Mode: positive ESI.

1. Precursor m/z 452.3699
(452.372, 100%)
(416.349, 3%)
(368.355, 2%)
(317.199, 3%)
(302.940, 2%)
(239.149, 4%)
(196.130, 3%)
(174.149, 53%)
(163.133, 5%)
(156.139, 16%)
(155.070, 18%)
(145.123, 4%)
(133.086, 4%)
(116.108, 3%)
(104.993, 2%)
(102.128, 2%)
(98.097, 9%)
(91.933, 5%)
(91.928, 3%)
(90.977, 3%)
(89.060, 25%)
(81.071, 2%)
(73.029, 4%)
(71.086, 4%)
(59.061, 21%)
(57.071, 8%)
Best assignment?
Ion C25H51NNaO4+, likely [M+Na]+ of C25H51NO4; structure open. This ion alone may not settle the call. Observed at 374 s.
Annotated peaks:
- 57.071 C4H9+
- 71.086 C5H11+
- 73.029 C3H5O2+
- 98.097 C6H12N+
- 116.108 C6H14NO+
- 145.123 C8H17O2+
- 155.070 C8H11O3+
- 156.139 C9H18NO+
- 163.133 C8H19O3+
- 174.149 C9H20NO2+
- 368.355 C23H46NO2+ (loss of C2H5NaO2)
- 452.372 C25H51NNaO4+ precursor

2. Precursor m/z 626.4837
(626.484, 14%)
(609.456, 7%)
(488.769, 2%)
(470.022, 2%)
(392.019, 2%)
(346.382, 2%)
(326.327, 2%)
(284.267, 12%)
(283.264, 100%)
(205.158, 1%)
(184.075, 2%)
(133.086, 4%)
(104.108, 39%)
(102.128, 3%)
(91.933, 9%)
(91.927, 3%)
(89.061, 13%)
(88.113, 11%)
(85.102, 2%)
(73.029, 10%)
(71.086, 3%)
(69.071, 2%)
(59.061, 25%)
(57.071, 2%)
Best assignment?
Composition C32H68NO10+; not identified further. Likely class: Fatty Acyls. Observed at 307 s.
Annotated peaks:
- 73.029 C3H5O2+
- 89.061 C4H9O2+
- 283.264 C18H35O2+
- 626.484 C32H68NO10+ precursor

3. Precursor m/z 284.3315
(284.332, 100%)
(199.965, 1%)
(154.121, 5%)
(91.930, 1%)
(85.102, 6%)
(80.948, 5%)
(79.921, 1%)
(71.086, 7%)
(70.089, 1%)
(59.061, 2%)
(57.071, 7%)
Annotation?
Composition C19H42N+; not identified further. Likely class: Organonitrogen compounds. Observed at 333 s.
Annotated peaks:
- 57.071 C4H9+
- 71.086 C5H11+
- 85.102 C6H13+
- 284.332 C19H42N+ precursor

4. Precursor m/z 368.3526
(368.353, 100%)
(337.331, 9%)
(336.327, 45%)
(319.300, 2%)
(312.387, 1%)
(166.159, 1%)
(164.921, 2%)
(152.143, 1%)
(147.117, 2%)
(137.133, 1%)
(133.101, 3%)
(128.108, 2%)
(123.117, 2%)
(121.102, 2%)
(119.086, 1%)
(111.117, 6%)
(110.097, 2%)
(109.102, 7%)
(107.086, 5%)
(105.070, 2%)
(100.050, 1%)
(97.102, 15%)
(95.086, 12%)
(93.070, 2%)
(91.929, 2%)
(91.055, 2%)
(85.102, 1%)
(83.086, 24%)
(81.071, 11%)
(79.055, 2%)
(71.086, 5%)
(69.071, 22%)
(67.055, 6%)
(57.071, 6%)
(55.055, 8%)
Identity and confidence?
Ion C23H46NO2+, likely [M+H]+ of C23H45NO2; structure open. Observed at 374 s.
Annotated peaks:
- 55.055 C4H7+
- 57.071 C4H9+
- 67.055 C5H7+
- 69.071 C5H9+
- 71.086 C5H11+
- 81.071 C6H9+
- 83.086 C6H11+
- 93.070 C7H9+
- 95.086 C7H11+
- 97.102 C7H13+
- 107.086 C8H11+
- 109.102 C8H13+
- 111.117 C8H15+
- 121.102 C9H13+
- 133.101 C10H13+
- 319.300 C22H39O+ (loss of CH7NO)
- 336.327 C22H42NO+ (loss of CH4O)
- 368.353 C23H46NO2+ precursor

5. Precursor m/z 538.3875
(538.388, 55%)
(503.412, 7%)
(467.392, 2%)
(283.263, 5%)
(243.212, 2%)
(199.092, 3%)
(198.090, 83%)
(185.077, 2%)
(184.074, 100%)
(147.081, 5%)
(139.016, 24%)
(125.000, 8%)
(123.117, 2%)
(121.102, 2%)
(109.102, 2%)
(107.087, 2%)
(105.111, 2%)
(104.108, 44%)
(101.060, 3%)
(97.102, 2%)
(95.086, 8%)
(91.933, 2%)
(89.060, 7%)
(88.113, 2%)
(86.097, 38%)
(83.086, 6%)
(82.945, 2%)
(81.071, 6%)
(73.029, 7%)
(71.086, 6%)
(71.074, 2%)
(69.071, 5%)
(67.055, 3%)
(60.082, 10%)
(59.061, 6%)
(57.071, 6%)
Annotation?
Level 3: LPC 19:0 | C27H56NO7P | [M+H]+. The spectrum gives chain length, not branching or attachment site. Observed at 314 s.
Annotated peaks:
- 57.071 C4H9+
- 60.082 C3H10N+
- 69.071 C5H9+
- 71.086 C5H11+
- 73.029 C3H5O2+
- 81.071 C6H9+
- 83.086 C6H11+
- 86.097 C5H12N+
- 95.086 C7H11+
- 104.108 C5H14NO+
- 125.000 C2H6O4P+
- 139.016 C3H8O4P+
- 147.081 C10H11O+
- 184.074 C5H15NO4P+
- 198.090 C6H17NO4P+
- 283.263 C18H35O2+
- 538.388 C27H57NO7P+ precursor

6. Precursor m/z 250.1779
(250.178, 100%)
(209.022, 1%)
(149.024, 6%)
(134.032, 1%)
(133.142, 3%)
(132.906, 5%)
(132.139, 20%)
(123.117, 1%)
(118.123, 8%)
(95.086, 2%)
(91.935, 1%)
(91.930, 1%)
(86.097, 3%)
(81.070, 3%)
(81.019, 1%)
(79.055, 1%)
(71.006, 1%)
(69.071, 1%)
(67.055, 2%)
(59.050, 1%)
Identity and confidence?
Composition C13H25NNaO2+; not identified further. This ion alone may not settle the call. Observed at 315 s.
Annotated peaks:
- 67.055 C5H7+
- 81.070 C6H9+
- 86.097 C5H12N+
- 95.086 C7H11+
- 118.123 C6H16NO+
- 132.139 C7H18NO+
- 250.178 C13H25NNaO2+ precursor

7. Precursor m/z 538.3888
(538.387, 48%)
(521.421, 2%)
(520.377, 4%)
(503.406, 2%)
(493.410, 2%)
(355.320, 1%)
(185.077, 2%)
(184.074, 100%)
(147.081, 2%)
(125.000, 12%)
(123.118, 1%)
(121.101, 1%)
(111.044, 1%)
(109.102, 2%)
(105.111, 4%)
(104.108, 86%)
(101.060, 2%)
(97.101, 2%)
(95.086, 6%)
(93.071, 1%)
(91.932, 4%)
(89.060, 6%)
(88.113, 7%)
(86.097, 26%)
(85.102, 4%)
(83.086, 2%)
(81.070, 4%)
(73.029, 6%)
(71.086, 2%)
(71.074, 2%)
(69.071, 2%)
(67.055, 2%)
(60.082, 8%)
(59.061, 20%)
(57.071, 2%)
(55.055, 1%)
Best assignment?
LPC 19:0, C27H56NO7P, [M+H]+; lysophosphatidylcholine by its class-specific fragments. The spectrum gives chain length, not branching or attachment site. Observed at 339 s.
Annotated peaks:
- 60.082 C3H10N+
- 73.029 C3H5O2+
- 86.097 C5H12N+
- 88.113 C5H14N+
- 95.086 C7H11+
- 104.108 C5H14NO+
- 125.000 C2H6O4P+
- 184.074 C5H15NO4P+
- 520.377 C27H55NO6P+ (loss of H2O)
- 538.387 C27H57NO7P+ precursor

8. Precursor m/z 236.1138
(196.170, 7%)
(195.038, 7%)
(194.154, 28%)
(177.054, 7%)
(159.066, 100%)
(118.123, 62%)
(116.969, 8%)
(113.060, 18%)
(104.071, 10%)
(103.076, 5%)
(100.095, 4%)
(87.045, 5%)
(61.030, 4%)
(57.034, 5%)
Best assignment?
Composition C9H18NO6+; not identified further. Observed at 361 s.
Annotated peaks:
- 57.034 C3H5O+
- 87.045 C4H7O2+
- 103.076 C5H11O2+
- 113.060 C6H9O2+
- 159.066 C7H11O4+ (loss of C2H7NO2)

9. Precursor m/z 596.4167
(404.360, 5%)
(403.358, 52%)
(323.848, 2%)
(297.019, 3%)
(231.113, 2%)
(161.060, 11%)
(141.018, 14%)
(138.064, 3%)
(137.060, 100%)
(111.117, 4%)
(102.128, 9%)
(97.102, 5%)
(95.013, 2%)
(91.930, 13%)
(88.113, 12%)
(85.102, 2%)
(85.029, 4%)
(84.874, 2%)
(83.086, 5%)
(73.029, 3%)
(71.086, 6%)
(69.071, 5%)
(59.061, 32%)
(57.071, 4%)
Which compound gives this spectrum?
Ion C33H58NO8+, likely [M+NH4]+ of C33H54O8; structure open. Observed at 370 s.
Annotated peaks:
- 57.071 C4H9+
- 69.071 C5H9+
- 71.086 C5H11+
- 83.086 C6H11+
- 85.029 C4H5O2+
- 97.102 C7H13+
- 111.117 C8H15+
- 137.060 C8H9O2+
- 141.018 C6H5O4+
- 161.060 C10H9O2+
- 403.358 C27H47O2+

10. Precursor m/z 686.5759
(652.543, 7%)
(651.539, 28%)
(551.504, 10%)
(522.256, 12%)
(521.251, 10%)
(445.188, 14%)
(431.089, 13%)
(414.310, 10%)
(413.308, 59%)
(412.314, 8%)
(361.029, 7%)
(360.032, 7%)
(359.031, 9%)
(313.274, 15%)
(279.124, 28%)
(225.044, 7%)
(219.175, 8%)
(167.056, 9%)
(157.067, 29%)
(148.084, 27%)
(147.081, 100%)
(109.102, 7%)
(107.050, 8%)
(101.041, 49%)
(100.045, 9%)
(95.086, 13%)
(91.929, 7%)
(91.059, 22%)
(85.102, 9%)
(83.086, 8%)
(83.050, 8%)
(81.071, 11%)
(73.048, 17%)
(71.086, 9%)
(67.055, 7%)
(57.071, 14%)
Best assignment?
[M+NH4]+ of DG 16:0_24:6, C43H72O5 (rule-based lipid annotation). Observed at 318 s.
Annotated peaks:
- 57.071 C4H9+
- 67.055 C5H7+
- 71.086 C5H11+
- 81.071 C6H9+
- 83.050 C5H7O+
- 83.086 C6H11+
- 85.102 C6H13+
- 95.086 C7H11+
- 107.050 C7H7O+
- 109.102 C8H13+
- 147.081 C10H11O+
- 157.067 C11H9O+
- 219.175 C15H23O+
- 279.124 C15H19O5+
- 313.274 C19H37O3+
- 413.308 C27H41O3+
- 551.504 C35H67O4+
- 651.539 C43H71O4+ (loss of H2O + NH3)

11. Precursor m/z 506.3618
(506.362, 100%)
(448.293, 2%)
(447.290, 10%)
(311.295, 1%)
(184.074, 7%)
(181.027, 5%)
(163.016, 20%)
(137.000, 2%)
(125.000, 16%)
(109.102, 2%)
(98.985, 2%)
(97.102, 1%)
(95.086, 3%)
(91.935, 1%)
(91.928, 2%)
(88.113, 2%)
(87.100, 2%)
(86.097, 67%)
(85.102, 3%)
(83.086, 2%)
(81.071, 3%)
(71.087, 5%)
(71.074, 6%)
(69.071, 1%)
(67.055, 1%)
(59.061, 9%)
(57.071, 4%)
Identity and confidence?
Composition C26H53NO6P+; not identified further. Likely class: Glycerophospholipids. Observed at 318 s.
Annotated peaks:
- 57.071 C4H9+
- 71.087 C5H11+
- 81.071 C6H9+
- 85.102 C6H13+
- 86.097 C5H12N+
- 125.000 C2H6O4P+
- 163.016 C5H8O4P+
- 181.027 C5H10O5P+
- 184.074 C5H15NO4P+
- 447.290 C23H44O6P+ (loss of C3H9N)
- 506.362 C26H53NO6P+ precursor

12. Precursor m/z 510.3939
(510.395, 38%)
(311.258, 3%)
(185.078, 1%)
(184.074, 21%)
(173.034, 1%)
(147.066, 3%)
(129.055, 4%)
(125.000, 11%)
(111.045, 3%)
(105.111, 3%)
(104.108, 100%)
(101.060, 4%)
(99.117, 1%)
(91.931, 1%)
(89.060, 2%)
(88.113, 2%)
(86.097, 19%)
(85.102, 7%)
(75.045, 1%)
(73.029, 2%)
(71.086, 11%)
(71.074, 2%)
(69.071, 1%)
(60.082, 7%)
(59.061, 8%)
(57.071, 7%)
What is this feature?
[M+H]+ of LPC O-18:0, C26H56NO6P; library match, given at the level the spectrum supports. Observed at 335 s.
Annotated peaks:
- 57.071 C4H9+
- 60.082 C3H10N+
- 71.086 C5H11+
- 75.045 C3H7O2+
- 85.102 C6H13+
- 86.097 C5H12N+
- 104.108 C5H14NO+
- 125.000 C2H6O4P+
- 184.074 C5H15NO4P+
- 510.395 C26H57NO6P+ precursor

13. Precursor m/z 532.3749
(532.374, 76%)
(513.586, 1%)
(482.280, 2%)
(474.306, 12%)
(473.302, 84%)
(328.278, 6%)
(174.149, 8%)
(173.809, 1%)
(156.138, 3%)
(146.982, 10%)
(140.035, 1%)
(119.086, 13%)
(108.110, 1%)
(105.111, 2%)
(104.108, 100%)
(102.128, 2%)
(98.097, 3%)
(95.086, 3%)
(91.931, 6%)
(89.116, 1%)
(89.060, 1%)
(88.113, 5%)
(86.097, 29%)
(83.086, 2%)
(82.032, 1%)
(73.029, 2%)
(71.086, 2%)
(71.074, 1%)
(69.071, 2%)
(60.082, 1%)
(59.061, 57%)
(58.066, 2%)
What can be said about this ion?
Ion C26H56NNaO6P+, likely [M+Na]+ of C26H56NO6P; structure open. Observed at 334 s.
Annotated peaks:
- 86.097 C5H12N+
- 88.113 C5H14N+
- 104.108 C5H14NO+
- 119.086 C9H11+
- 146.982 C2H5NaO4P+
- 174.149 C9H20NO2+
- 473.302 C23H47NaO6P+ (loss of C3H9N)
- 532.374 C26H56NNaO6P+ precursor

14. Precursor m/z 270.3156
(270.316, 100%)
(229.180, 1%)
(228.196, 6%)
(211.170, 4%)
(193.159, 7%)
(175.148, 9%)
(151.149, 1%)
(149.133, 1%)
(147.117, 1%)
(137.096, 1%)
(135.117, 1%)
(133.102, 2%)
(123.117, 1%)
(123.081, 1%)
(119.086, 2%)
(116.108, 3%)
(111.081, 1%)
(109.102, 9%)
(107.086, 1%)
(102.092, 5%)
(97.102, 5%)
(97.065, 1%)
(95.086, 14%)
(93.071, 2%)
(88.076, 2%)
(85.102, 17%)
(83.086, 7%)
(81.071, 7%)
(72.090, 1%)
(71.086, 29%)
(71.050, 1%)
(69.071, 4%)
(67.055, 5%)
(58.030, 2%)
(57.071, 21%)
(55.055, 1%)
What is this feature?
Composition C18H40N+; not identified further. Observed at 316 s.
Annotated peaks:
- 55.055 C4H7+
- 57.071 C4H9+
- 69.071 C5H9+
- 71.086 C5H11+
- 83.086 C6H11+
- 85.102 C6H13+
- 97.102 C7H13+
- 270.316 C18H40N+ precursor

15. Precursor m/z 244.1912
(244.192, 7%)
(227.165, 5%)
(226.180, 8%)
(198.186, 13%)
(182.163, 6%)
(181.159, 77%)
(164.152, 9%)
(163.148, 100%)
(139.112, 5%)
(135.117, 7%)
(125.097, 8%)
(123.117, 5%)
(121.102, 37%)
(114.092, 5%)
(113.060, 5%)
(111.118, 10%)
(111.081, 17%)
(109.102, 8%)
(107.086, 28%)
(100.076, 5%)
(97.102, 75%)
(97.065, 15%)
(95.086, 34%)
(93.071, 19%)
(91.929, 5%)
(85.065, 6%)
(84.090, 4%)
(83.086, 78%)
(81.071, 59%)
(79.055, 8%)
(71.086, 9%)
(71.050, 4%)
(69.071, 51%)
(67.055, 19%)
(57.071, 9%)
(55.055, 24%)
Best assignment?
Ion C13H26NO3+, likely [M+H]+ of C13H25NO3; structure open. Observed at 334 s.
Annotated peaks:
- 55.055 C4H7+
- 57.071 C4H9+
- 67.055 C5H7+
- 69.071 C5H9+
- 71.050 C4H7O+
- 71.086 C5H11+
- 79.055 C6H7+
- 81.071 C6H9+
- 83.086 C6H11+
- 85.065 C5H9O+
- 93.071 C7H9+
- 95.086 C7H11+
- 97.065 C6H9O+
- 97.102 C7H13+
- 100.076 C5H10NO+
- 107.086 C8H11+
- 109.102 C8H13+
- 111.081 C7H11O+
- 111.118 C8H15+
- 113.060 C6H9O2+
- 114.092 C6H12NO+
- 121.102 C9H13+
- 123.117 C9H15+
- 125.097 C8H13O+
- 135.117 C10H15+
- 139.112 C9H15O+
- 163.148 C12H19+ (loss of CH7NO3)
- 181.159 C12H21O+ (loss of CH5NO2)
- 198.186 C12H24NO+ (loss of CH2O2)
- 226.180 C13H24NO2+ (loss of H2O)
- 227.165 C13H23O3+ (loss of NH3)
- 244.192 C13H26NO3+ precursor
Possible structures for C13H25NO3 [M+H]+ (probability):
- 0.13 13-amino-13-oxotridecanoic acid, NC(=O)CCCCCCCCCCCC(=O)O (in silico)
- 0.87 none of these

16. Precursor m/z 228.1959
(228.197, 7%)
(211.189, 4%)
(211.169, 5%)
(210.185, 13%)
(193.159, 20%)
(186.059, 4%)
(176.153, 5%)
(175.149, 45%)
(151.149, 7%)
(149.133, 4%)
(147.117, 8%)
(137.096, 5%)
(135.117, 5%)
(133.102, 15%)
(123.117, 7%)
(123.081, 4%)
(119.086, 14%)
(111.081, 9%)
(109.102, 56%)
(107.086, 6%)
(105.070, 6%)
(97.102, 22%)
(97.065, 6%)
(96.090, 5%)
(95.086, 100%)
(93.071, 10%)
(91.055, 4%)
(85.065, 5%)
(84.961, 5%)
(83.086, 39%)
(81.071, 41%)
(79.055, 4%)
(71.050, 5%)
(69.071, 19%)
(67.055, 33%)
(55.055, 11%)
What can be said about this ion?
Composition C13H26NO2+; not identified further. Likely class: Fatty Acyls. Observed at 332 s.
Annotated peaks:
- 55.055 C4H7+
- 67.055 C5H7+
- 69.071 C5H9+
- 71.050 C4H7O+
- 79.055 C6H7+
- 81.071 C6H9+
- 83.086 C6H11+
- 85.065 C5H9O+
- 93.071 C7H9+
- 95.086 C7H11+
- 97.065 C6H9O+
- 97.102 C7H13+
- 105.070 C8H9+
- 107.086 C8H11+
- 109.102 C8H13+
- 111.081 C7H11O+
- 119.086 C9H11+
- 123.117 C9H15+
- 133.102 C10H13+ (loss of C3H13NO2)
- 135.117 C10H15+ (loss of C3H11NO2)
- 147.117 C11H15+ (loss of C2H11NO2)
- 149.133 C11H17+ (loss of C2H9NO2)
- 151.149 C11H19+ (loss of C2H7NO2)
- 175.149 C13H19+ (loss of 2 H2O + NH3)
- 193.159 C13H21O+ (loss of H2O + NH3)
- 210.185 C13H24NO+ (loss of H2O)
- 211.169 C13H23O2+ (loss of NH3)
- 228.197 C13H26NO2+ precursor

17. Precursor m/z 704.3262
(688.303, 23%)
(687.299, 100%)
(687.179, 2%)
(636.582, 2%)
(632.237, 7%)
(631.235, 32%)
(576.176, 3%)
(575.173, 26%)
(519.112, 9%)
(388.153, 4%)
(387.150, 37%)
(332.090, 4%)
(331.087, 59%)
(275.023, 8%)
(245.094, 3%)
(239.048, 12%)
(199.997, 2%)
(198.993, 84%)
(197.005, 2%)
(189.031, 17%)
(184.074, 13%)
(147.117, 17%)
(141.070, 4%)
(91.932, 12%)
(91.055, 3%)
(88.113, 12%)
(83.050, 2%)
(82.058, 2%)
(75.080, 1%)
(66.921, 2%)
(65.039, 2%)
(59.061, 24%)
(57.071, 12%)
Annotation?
Precursor ion composition C38H44F2N5O6+; no structure assigned. Observed at 327 s.
Annotated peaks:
- 57.071 C4H9+
- 59.061 C2H7N2+
- 88.113 C5H14N+
- 147.117 C11H15+
- 519.112 C26H17F2N4O6+
- 575.173 C30H25F2N4O6+
- 631.235 C34H33F2N4O6+ (loss of C4H11N)
- 687.299 C38H41F2N4O6+ (loss of NH3)

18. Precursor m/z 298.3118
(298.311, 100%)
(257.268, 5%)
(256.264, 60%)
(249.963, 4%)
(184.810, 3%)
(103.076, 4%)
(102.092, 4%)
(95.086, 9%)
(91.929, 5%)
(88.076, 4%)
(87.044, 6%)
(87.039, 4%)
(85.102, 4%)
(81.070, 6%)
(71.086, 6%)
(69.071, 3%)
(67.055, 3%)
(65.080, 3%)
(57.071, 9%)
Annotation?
Ion C19H40NO+, likely [M+H]+ of C19H39NO; structure open. Observed at 360 s.
Annotated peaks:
- 57.071 C4H9+
- 67.055 C5H7+
- 69.071 C5H9+
- 71.086 C5H11+
- 81.070 C6H9+
- 85.102 C6H13+
- 88.076 C4H10NO+
- 95.086 C7H11+
- 102.092 C5H12NO+
- 256.264 C16H34NO+ (loss of C3H6)
- 298.311 C19H40NO+ precursor

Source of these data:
Organism or sample type: Homo sapiens
Instrument: Q-Exactive
Preparation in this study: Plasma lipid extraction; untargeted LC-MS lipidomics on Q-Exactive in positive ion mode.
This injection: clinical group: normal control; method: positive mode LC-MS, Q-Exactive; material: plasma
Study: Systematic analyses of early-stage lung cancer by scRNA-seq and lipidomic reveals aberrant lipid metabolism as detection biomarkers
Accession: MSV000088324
